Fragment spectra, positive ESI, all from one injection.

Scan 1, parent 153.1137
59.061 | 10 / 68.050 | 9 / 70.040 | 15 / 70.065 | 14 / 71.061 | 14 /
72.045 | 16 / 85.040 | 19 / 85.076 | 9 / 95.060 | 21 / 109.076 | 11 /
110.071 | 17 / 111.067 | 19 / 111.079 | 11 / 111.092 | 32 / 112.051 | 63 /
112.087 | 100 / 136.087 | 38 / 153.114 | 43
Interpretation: The ion is C7H13N4+. tR 7.8 min.
Peak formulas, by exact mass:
  153.114 = precursor
  136.087 = C7H10N3+ (loss of NH3)
  112.087 = C5H10N3+ (loss of C2H3N)
  111.092 = C6H11N2+ (loss of CH2N2)
  111.067 = C4H7N4+ (loss of C3H6)
  110.071 = C5H8N3+ (loss of C2H5N)
  109.076 = C6H9N2+ (loss of CH4N2)
  95.060 = C5H7N2+ (loss of C2H6N2)
  85.076 = C4H9N2+ (loss of C3H4N2)
  71.061 = C3H7N2+ (loss of C4H6N2)
  70.065 = C4H8N+ (loss of C3H5N3)
  68.050 = C4H6N+ (loss of C3H7N3)
  59.061 = C2H7N2+ (loss of C5H6N2)

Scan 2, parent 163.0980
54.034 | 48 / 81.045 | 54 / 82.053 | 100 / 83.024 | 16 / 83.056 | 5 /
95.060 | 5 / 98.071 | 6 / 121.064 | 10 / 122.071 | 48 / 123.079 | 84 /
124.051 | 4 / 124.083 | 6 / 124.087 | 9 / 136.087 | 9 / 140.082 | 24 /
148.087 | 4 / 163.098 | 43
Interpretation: The ion is C8H11N4+. tR 7.8 min.
Peak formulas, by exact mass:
  163.098 = precursor
  136.087 = C7H10N3+ (loss of HCN)
  124.087 = C6H10N3+ (loss of C2HN)
  123.079 = C6H9N3+•
  122.071 = C6H8N3+ (loss of C2H3N)
  98.071 = C4H8N3+ (loss of C4H3N)
  95.060 = C5H7N2+ (loss of C3H4N2)
  81.045 = C4H5N2+ (loss of C4H6N2)
  54.034 = C3H4N+

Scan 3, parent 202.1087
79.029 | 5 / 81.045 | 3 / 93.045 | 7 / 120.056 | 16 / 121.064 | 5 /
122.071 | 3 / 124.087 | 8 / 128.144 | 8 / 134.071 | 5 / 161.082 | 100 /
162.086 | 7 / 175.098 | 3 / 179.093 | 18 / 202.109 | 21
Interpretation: The ion is C10H12N5+. tR 7.8 min.
Peak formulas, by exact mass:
  202.109 = precursor
  161.082 = C8H9N4+ (loss of C2H3N)
  134.071 = C7H8N3+ (loss of C3H4N2)
  124.087 = C6H10N3+ (loss of C4H2N2)
  120.056 = C6H6N3+ (loss of C4H6N2)
  93.045 = C5H5N2+
  79.029 = C4H3N2+

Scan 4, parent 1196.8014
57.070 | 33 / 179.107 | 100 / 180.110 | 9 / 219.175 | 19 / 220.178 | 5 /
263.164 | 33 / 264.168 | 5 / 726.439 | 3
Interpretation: No annotation. tR 7.8 min.

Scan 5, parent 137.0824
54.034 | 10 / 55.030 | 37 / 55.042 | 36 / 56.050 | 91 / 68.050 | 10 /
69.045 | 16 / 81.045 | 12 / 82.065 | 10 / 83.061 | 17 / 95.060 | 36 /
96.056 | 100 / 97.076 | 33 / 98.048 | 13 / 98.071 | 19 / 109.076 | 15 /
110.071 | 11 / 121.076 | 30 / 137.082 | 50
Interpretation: The ion is C6H9N4+. tR 7.9 min.
Peak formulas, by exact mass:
  137.082 = precursor
  110.071 = C5H8N3+ (loss of HCN)
  98.071 = C4H8N3+ (loss of C2HN)
  97.076 = C5H9N2+ (loss of CN2)
  96.056 = C4H6N3+ (loss of C2H3N)
  95.060 = C5H7N2+ (loss of CH2N2)
  83.061 = C4H7N2+ (loss of C2H2N2)
  82.065 = C5H8N+ (loss of CHN3)
  81.045 = C4H5N2+ (loss of C2H4N2)
  69.045 = C3H5N2+ (loss of C3H4N2)
  68.050 = C4H6N+ (loss of C2H3N3)
  56.050 = C3H6N+ (loss of C3H3N3)
  55.030 = C2H3N2+ (loss of C4H6N2)
  54.034 = C3H4N+ (loss of C3H5N3)

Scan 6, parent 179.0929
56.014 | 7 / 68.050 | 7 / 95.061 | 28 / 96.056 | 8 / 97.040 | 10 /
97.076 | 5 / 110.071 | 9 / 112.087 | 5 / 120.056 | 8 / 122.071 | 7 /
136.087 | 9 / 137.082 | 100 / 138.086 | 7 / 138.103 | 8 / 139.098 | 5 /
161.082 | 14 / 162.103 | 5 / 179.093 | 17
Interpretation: The ion is C8H11N4O+. tR 7.9 min.
Peak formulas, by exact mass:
  179.093 = precursor
  161.082 = C8H9N4+ (loss of H2O)
  137.082 = C6H9N4+ (loss of C2H2O)
  136.087 = C7H10N3+ (loss of HNCO)
  122.071 = C6H8N3+ (loss of C2H3NO)
  120.056 = C6H6N3+ (loss of C2H5NO)
  112.087 = C5H10N3+ (loss of C3HNO)
  110.071 = C5H8N3+ (loss of C3H3NO)
  97.076 = C5H9N2+ (loss of C3H2N2O)
  97.040 = C4H5N2O+ (loss of C4H6N2)
  96.056 = C4H6N3+ (loss of C4H5NO)
  95.061 = C5H7N2+ (loss of C3H4N2O)
  68.050 = C4H6N+
  56.014 = C2H2NO+

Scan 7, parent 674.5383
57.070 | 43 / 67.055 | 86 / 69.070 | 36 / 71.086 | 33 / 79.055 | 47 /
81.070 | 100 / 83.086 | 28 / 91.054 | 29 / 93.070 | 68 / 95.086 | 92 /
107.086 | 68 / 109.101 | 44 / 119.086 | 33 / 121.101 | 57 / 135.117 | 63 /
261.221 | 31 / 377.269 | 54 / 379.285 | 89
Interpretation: [M+NH4]+ of TG 38:5, C41H68O6 (rule-based lipid annotation). tR 7.9 min.
Peak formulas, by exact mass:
  379.285 = C23H39O4+
  377.269 = C23H37O4+
  261.221 = C18H29O+
  135.117 = C10H15+
  121.101 = C9H13+
  119.086 = C9H11+
  109.101 = C8H13+
  107.086 = C8H11+
  95.086 = C7H11+
  93.070 = C7H9+
  91.054 = C7H7+
  83.086 = C6H11+
  81.070 = C6H9+
  79.055 = C6H7+
  71.086 = C5H11+
  69.070 = C5H9+
  67.055 = C5H7+
  57.070 = C4H9+

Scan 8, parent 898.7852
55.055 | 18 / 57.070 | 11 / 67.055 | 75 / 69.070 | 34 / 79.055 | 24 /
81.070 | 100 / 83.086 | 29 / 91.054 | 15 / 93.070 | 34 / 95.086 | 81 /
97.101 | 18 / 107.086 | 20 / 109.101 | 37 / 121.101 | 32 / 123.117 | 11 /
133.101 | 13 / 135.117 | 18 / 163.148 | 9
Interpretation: Likely formula C57H100O6 ([M+NH4]+, ion C57H104NO6+). Class: Glycerolipids. tR 7.9 min.
Peak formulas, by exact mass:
  163.148 = C12H19+
  135.117 = C10H15+
  133.101 = C10H13+
  123.117 = C9H15+
  121.101 = C9H13+
  109.101 = C8H13+
  107.086 = C8H11+
  97.101 = C7H13+
  95.086 = C7H11+
  93.070 = C7H9+
  91.054 = C7H7+
  83.086 = C6H11+
  81.070 = C6H9+
  79.055 = C6H7+
  69.070 = C5H9+
  67.055 = C5H7+
  57.070 = C4H9+
  55.055 = C4H7+

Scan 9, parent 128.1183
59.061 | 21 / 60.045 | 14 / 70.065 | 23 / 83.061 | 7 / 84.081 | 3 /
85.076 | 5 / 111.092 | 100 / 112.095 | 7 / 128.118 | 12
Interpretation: The ion is C6H14N3+. tR 7.9 min.
Possible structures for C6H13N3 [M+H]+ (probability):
  2-(2-methyl-4,5-dihydroimidazol-1-yl)ethanamine, CC1=NCCN1CCN: 0.10
  none of these: 0.90
Peak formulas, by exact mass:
  128.118 = precursor
  111.092 = C6H11N2+ (loss of NH3)
  85.076 = C4H9N2+ (loss of C2H5N)
  83.061 = C4H7N2+ (loss of C2H7N)
  70.065 = C4H8N+ (loss of C2H6N2)
  59.061 = C2H7N2+ (loss of C4H7N)

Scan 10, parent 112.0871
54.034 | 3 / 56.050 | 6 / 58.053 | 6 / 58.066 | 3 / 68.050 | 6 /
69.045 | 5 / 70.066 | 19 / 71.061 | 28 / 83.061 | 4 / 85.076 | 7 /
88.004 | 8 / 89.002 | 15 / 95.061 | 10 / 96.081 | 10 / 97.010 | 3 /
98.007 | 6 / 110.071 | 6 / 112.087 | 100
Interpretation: The ion is C5H10N3+. tR 7.9 min.
Peak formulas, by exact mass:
  112.087 = precursor
  95.061 = C5H7N2+ (loss of NH3)
  85.076 = C4H9N2+ (loss of HCN)
  83.061 = C4H7N2+ (loss of CH3N)
  71.061 = C3H7N2+ (loss of C2H3N)
  70.066 = C4H8N+ (loss of CH2N2)
  69.045 = C3H5N2+ (loss of C2H5N)
  68.050 = C4H6N+ (loss of CH4N2)
  58.066 = C3H8N+ (loss of C2H2N2)
  56.050 = C3H6N+ (loss of C2H4N2)
  54.034 = C3H4N+ (loss of C2H6N2)

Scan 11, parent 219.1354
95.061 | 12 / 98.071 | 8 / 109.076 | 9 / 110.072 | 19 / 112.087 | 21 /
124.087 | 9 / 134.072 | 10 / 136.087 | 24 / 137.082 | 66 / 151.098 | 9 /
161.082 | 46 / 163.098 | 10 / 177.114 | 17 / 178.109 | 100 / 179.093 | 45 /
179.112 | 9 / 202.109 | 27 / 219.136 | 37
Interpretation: The ion is C10H15N6+. tR 7.9 min.
Peak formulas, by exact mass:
  219.136 = precursor
  202.109 = C10H12N5+ (loss of NH3)
  178.109 = C8H12N5+ (loss of C2H3N)
  163.098 = C8H11N4+ (loss of C2H4N2)
  161.082 = C8H9N4+ (loss of C2H6N2)
  151.098 = C7H11N4+ (loss of C3H4N2)
  137.082 = C6H9N4+ (loss of C4H6N2)
  136.087 = C7H10N3+ (loss of C3H5N3)
  134.072 = C7H8N3+ (loss of C3H7N3)
  124.087 = C6H10N3+ (loss of C4H5N3)
  112.087 = C5H10N3+
  110.072 = C5H8N3+
  109.076 = C6H9N2+
  98.071 = C4H8N3+
  95.061 = C5H7N2+

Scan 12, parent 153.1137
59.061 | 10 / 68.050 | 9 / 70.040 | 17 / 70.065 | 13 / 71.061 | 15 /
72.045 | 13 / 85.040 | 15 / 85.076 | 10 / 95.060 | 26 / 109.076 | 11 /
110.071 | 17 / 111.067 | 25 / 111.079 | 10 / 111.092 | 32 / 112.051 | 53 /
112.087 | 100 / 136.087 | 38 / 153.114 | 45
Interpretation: The ion is C7H13N4+. tR 8.0 min.
Peak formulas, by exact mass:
  153.114 = precursor
  136.087 = C7H10N3+ (loss of NH3)
  112.087 = C5H10N3+ (loss of C2H3N)
  111.092 = C6H11N2+ (loss of CH2N2)
  111.067 = C4H7N4+ (loss of C3H6)
  110.071 = C5H8N3+ (loss of C2H5N)
  109.076 = C6H9N2+ (loss of CH4N2)
  95.060 = C5H7N2+ (loss of C2H6N2)
  85.076 = C4H9N2+ (loss of C3H4N2)
  71.061 = C3H7N2+ (loss of C4H6N2)
  70.065 = C4H8N+ (loss of C3H5N3)
  68.050 = C4H6N+ (loss of C3H7N3)
  59.061 = C2H7N2+ (loss of C5H6N2)

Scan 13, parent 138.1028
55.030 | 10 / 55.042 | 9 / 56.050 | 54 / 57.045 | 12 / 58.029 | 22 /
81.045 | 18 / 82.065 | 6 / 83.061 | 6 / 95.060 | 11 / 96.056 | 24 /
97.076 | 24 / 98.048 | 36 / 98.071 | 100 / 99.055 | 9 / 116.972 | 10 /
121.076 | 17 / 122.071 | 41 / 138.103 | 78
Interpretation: The ion is C7H12N3+. tR 8.0 min.
Peak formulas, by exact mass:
  138.103 = precursor
  122.071 = C6H8N3+ (loss of CH4)
  121.076 = C7H9N2+ (loss of NH3)
  98.071 = C4H8N3+ (loss of C3H4)
  97.076 = C5H9N2+ (loss of C2H3N)
  96.056 = C4H6N3+ (loss of C3H6)
  95.060 = C5H7N2+ (loss of C2H5N)
  83.061 = C4H7N2+ (loss of C3H5N)
  82.065 = C5H8N+ (loss of C2H4N2)
  81.045 = C4H5N2+ (loss of C3H7N)
  57.045 = C2H5N2+ (loss of C5H7N)
  56.050 = C3H6N+ (loss of C4H6N2)
  55.030 = C2H3N2+ (loss of C5H9N)

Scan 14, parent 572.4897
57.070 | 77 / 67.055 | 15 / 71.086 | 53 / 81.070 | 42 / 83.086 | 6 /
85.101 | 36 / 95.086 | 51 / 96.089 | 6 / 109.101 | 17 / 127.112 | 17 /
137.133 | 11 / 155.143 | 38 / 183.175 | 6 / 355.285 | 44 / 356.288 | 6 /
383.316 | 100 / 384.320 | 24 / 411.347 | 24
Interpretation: Lipid: TG 30:0 (C33H62O6, [M+NH4]+). tR 8.0 min.
Peak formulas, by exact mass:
  411.347 = C25H47O4+
  383.316 = C23H43O4+
  355.285 = C21H39O4+
  183.175 = C12H23O+
  155.143 = C10H19O+
  137.133 = C10H17+
  127.112 = C8H15O+
  109.101 = C8H13+
  95.086 = C7H11+
  85.101 = C6H13+
  83.086 = C6H11+
  81.070 = C6H9+
  71.086 = C5H11+
  67.055 = C5H7+
  57.070 = C4H9+

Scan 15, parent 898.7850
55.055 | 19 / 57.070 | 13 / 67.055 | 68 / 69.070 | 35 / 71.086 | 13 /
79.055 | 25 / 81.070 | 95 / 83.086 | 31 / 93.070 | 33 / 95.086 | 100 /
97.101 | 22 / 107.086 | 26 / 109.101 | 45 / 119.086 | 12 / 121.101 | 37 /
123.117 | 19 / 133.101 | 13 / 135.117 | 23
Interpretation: Likely formula C57H100O6 ([M+NH4]+, ion C57H104NO6+). Class: Glycerolipids. tR 8.1 min.
Peak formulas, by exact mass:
  135.117 = C10H15+
  133.101 = C10H13+
  123.117 = C9H15+
  121.101 = C9H13+
  119.086 = C9H11+
  109.101 = C8H13+
  107.086 = C8H11+
  97.101 = C7H13+
  95.086 = C7H11+
  93.070 = C7H9+
  83.086 = C6H11+
  81.070 = C6H9+
  79.055 = C6H7+
  71.086 = C5H11+
  69.070 = C5H9+
  67.055 = C5H7+
  57.070 = C4H9+
  55.055 = C4H7+

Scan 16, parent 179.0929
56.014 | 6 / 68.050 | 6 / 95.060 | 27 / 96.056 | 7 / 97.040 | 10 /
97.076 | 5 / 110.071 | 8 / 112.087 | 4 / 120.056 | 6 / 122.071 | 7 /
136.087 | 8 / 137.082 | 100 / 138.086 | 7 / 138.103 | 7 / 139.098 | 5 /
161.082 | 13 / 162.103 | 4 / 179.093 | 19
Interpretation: The ion is C8H11N4O+. tR 8.1 min.
Peak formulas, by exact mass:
  179.093 = precursor
  161.082 = C8H9N4+ (loss of H2O)
  137.082 = C6H9N4+ (loss of C2H2O)
  136.087 = C7H10N3+ (loss of HNCO)
  122.071 = C6H8N3+ (loss of C2H3NO)
  120.056 = C6H6N3+ (loss of C2H5NO)
  110.071 = C5H8N3+ (loss of C3H3NO)
  97.076 = C5H9N2+ (loss of C3H2N2O)
  97.040 = C4H5N2O+ (loss of C4H6N2)
  96.056 = C4H6N3+ (loss of C4H5NO)
  95.060 = C5H7N2+ (loss of C3H4N2O)
  68.050 = C4H6N+
  56.014 = C2H2NO+

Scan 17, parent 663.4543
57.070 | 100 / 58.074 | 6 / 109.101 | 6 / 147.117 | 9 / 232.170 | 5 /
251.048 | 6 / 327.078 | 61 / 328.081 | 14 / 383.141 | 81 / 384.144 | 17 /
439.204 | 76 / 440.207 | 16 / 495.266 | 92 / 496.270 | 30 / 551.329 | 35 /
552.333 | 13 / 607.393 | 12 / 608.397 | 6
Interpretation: Unknown. tR 8.1 min.

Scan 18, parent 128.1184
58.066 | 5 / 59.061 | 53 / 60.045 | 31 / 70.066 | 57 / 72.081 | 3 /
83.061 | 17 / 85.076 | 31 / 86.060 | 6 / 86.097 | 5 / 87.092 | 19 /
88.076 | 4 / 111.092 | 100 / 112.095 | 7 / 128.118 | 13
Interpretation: The ion is C6H14N3+. tR 8.1 min.
Possible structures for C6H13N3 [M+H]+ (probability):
  2-(2-methyl-4,5-dihydroimidazol-1-yl)ethanamine, CC1=NCCN1CCN: 0.10
  none of these: 0.90
Peak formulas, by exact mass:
  128.118 = precursor
  111.092 = C6H11N2+ (loss of NH3)
  87.092 = C4H11N2+ (loss of C2H3N)
  86.097 = C5H12N+ (loss of CH2N2)
  85.076 = C4H9N2+ (loss of C2H5N)
  83.061 = C4H7N2+ (loss of C2H7N)
  70.066 = C4H8N+ (loss of C2H6N2)
  59.061 = C2H7N2+ (loss of C4H7N)
  58.066 = C3H8N+ (loss of C3H6N2)

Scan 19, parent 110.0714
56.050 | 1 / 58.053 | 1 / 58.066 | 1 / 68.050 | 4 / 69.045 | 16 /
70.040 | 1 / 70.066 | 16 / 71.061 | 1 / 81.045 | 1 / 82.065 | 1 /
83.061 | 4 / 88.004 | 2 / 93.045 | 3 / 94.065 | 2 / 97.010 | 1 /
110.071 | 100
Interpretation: The ion is C5H8N3+. May be an in-source fragment. tR 8.1 min.
Peak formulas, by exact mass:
  110.071 = precursor
  93.045 = C5H5N2+ (loss of NH3)
  83.061 = C4H7N2+ (loss of HCN)
  81.045 = C4H5N2+ (loss of CH3N)
  71.061 = C3H7N2+ (loss of C2HN)
  70.066 = C4H8N+ (loss of CN2)
  69.045 = C3H5N2+ (loss of C2H3N)
  68.050 = C4H6N+ (loss of CH2N2)
  56.050 = C3H6N+ (loss of C2H2N2)

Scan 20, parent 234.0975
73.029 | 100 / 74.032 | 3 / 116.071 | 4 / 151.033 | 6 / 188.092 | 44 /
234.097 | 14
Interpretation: The ion is C9H16NO6+. Class: Carboxylic acids and derivatives. tR 8.2 min.
Possible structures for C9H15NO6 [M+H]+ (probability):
  2-[bis(2-formyloxyethyl)amino]ethyl formate, O=COCCN(CCOC=O)CCOC=O: 0.42
  3-[bis(2-formyloxyethyl)amino]propanoic acid, O=COCCN(CCOC=O)CCC(=O)O: 0.05
  3-[bis(2-carboxyethyl)amino]propanoic acid, O=C(O)CCN(CCC(=O)O)CCC(=O)O: 0.04
  none of these: 0.49
Peak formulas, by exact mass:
  234.097 = precursor
  188.092 = C8H14NO4+ (loss of CH2O2)
  116.071 = C5H10NO2+
  73.029 = C3H5O2+

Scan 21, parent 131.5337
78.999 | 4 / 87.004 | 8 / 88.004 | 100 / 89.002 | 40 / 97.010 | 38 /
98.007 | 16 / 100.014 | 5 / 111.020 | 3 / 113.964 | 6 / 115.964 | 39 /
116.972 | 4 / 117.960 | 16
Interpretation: No confident match or formula. tR 8.2 min.

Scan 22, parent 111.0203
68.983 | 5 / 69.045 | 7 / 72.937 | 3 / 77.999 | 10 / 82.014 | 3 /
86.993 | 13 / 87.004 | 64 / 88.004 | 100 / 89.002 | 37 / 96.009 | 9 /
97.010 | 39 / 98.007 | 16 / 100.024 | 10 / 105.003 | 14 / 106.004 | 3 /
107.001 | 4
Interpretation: No annotation. tR 8.4 min.

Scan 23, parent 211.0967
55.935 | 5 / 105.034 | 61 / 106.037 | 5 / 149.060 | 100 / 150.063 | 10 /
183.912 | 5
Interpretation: The ion is C11H15O4+. This ion alone may not settle the call. tR 8.9 min.
Peak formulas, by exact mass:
  149.060 = C9H9O2+ (loss of C2H6O2)
  105.034 = C7H5O+

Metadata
Organism or sample type: Mus musculus
Mass spectrometer: Q Exactive
Preparation in this study: Feces extracted with cold 50% methanol (10 uL per mg), bead homogenized. UHPLC Kinetex C18, water/acetonitrile with 0.1% formic acid, 10 min gradient, Q Exactive, positive ESI, DDA.
Method: C18 positive mode DDA Q Exactive
Study: Maternal Infant Mouse Antibiotics
Tags: antibiotics, milk
